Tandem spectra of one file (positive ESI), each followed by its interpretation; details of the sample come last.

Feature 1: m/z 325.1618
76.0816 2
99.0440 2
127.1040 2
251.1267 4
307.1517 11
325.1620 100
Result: The ion is C15H26NaO6+. tR 138 s.
Assigned peaks: 325.1620: C15H26NaO6+ precursor; 307.1517: C15H24NaO5+ (loss of H2O); 99.0440: C5H7O2+

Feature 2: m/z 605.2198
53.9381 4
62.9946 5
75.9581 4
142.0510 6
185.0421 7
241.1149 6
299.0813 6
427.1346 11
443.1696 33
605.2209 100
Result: The ion is C28H38NaO13+. tR 142 s.
Assigned peaks: 605.2209: C28H38NaO13+ precursor; 443.1696: C24H27O8+; 427.1346: C21H24NaO8+; 185.0421: C6H10NaO5+
Structure candidates for C28H38O13 [M+Na]+, most likely first: Tortoside B (Manglieside E), COc1cc(C2OCC(Cc3cc(OC)c(OC4OC(CO)C(O)C(O)C4O)c(OC)c3)C2CO)cc(OC)c1O 0.22; 5,5'-Dimethoxylariciresinol 4-O-glucoside, COc1cc(CC2COC(c3cc(OC)c(OC4OC(CO)C(O)C(O)C4O)c(OC)c3)C2CO)cc(OC)c1O 0.19; COc1cc(C2c3cc(OC)c(OC)c(O)c3CC(CO)C2CO)cc(OC)c1OC1OC(CO)C(O)C(O)C1O 0.09; COC(=O)C12C(C)=CCCC1C1(C)CC(C3=CC(OC)OC3=O)OC(=O)C1CC2OC1OC(CO)C(O)C(O)C1O 0.04; none of these 0.46

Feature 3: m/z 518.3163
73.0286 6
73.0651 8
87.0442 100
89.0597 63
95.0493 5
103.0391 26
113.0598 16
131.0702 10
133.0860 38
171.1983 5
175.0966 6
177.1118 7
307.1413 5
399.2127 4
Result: C22H48NO12+; most likely C22H44O12 as [M+NH4]+. No structure assigned. Likely class: Carboxylic acids and derivatives. tR 154 s.
Assigned peaks: 177.1118: C8H17O4+; 175.0966: C8H15O4+; 133.0860: C6H13O3+; 131.0702: C6H11O3+; 113.0598: C6H9O2+; 103.0391: C4H7O3+; 95.0493: C6H7O+; 89.0597: C4H9O2+; 87.0442: C4H7O2+; 73.0651: C4H9O+; 73.0286: C3H5O2+
Structure candidates for C22H44O12 [M+NH4]+, most likely first: CC(=O)OCCOCCOCCOCCOCCOCCOCCOCCOCCOCCO (in silico) 0.21; COC(=O)CCOCCOCCOCCOCCOCCOCCOCCOCCOCCO 0.03; none of these 0.76

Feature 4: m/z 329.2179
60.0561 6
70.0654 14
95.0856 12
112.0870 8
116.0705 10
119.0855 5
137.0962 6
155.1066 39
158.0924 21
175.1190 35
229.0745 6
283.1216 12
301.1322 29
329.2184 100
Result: C15H29N4O4+; most likely C15H28N4O4 as [M+H]+. No structure assigned. Likely class: Carboxylic acids and derivatives. tR 164 s.
Assigned peaks: 329.2184: C15H29N4O4+ precursor; 175.1190: C6H15N4O2+; 158.0924: C6H12N3O2+; 155.1066: C9H15O2+; 137.0962: C9H13O+; 119.0855: C9H11+; 116.0705: C5H10NO2+; 112.0870: C5H10N3+; 95.0856: C7H11+; 70.0654: C4H8N+

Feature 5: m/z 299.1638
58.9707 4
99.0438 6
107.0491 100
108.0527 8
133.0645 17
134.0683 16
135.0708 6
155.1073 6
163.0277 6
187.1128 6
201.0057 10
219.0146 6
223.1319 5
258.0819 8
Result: The ion is C19H23O3+. Likely class: Diarylheptanoids. tR 182 s.
Assigned peaks: 223.1319: C13H19O3+ (loss of C6H4); 155.1073: C9H15O2+; 133.0645: C9H9O+; 107.0491: C7H7O+; 99.0438: C5H7O2+
Structure candidates for C19H22O3 [M+H]+, most likely first: 1,7-bis(4-hydroxyphenyl)-(6E)-6-hepten-3-ol, Oc1ccc(C=CCCC(O)CCc2ccc(O)cc2)cc1 0.13; none of these 0.87

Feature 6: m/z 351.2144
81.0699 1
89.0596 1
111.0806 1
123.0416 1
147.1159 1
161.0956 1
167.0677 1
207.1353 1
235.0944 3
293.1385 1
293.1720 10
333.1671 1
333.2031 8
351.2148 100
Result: C18H32NaO5+; most likely C18H32O5 as [M+Na]+. No structure assigned. tR 187 s.
Assigned peaks: 351.2148: C18H32NaO5+ precursor; 333.2031: C18H30NaO4+ (loss of H2O); 293.1720: C15H26NaO4+ (loss of C3H6O); 235.0944: C11H16NaO4+; 207.1353: C11H20NaO2+; 167.0677: C7H12NaO3+; 161.0956: C11H13O+; 147.1159: C11H15+; 123.0416: C5H8NaO2+; 111.0806: C7H11O+; 81.0699: C6H9+

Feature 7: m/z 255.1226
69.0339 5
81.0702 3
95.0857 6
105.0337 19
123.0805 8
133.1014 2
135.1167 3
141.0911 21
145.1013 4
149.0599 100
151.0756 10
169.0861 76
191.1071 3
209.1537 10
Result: C13H19O5+; most likely C13H18O5 as [M+H]+. No structure assigned. tR 193 s.
Assigned peaks: 169.0861: C9H13O3+ (loss of C4H6O2); 151.0756: C9H11O2+; 149.0599: C9H9O2+; 141.0911: C8H13O2+; 123.0805: C8H11O+; 105.0337: C7H5O+; 95.0857: C7H11+; 69.0339: C4H5O+

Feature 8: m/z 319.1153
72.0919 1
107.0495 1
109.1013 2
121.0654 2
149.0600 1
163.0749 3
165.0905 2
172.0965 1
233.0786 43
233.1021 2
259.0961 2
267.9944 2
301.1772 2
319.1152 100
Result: C15H20NaO6+; most likely C15H20O6 as [M+Na]+. No structure assigned. tR 203 s.
Assigned peaks: 319.1152: C15H20NaO6+ precursor; 233.1021: C10H17O6+ (loss of C5H3Na); 233.0786: C11H14NaO4+ (loss of C4H6O2); 165.0905: C10H13O2+; 163.0749: C10H11O2+; 121.0654: C8H9O+
Structure candidates for C15H20O6 [M+Na]+, most likely first: C=C(C)C(=O)OC12CC3C(O)C(O)(C1)CC1(C2)OCOC31 0.15; C=C(C)C(=O)OCC(COC(=O)C(=C)C)OC(=O)C(=C)C 0.05; C=C(C)C(=O)OC(C)(C)C(=O)OC1CCC2CC1OC2=O 0.03; none of these 0.77

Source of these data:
Organism or sample type: Homo sapiens
Mass spectrometer: Q Exactive
Preparation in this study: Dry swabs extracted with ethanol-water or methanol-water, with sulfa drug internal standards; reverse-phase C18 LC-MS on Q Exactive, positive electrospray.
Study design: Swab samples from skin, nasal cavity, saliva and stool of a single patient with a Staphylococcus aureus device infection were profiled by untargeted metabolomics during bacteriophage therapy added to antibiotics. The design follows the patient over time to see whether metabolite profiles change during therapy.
Run details: time: day 13; method: C18 reverse phase, positive ESI, Q Exactive; treatment: bacteriophage therapy with antibiotics; material: nasal cavity swab; extract: ethanol-water (1:1); clinical group: Staphylococcus aureus device infection
Project: Bacteriophage
MassIVE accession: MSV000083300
